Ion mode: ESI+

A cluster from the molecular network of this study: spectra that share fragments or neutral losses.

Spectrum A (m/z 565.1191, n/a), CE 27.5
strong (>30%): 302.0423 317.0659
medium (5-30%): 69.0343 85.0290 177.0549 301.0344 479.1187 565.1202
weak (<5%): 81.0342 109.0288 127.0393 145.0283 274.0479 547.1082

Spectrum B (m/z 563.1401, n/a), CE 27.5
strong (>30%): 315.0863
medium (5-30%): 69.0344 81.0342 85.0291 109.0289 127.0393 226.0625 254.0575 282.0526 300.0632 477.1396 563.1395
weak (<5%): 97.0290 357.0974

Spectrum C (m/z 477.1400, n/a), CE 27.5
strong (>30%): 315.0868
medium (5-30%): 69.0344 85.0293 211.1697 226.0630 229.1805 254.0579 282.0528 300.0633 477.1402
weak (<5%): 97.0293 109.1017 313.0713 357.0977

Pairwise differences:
C to B: +86.0001, +C3H2O3
B to A: +1.9790, +O -CH2

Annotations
C: [M+H]+ of C23H24O11: linaroside, COc1ccc(-c2cc(=O)c3c(O)c(OC)c(OC4OC(CO)C(O)C(O)C4O)cc3o2)cc1, or an isomer much like it. Likely class: Flavonoids.
B: C26H27O14+; most likely C26H26O14 as [M+H]+. No structure assigned.
A: C25H25O15+; most likely C25H24O15 as [M+H]+. No structure assigned.
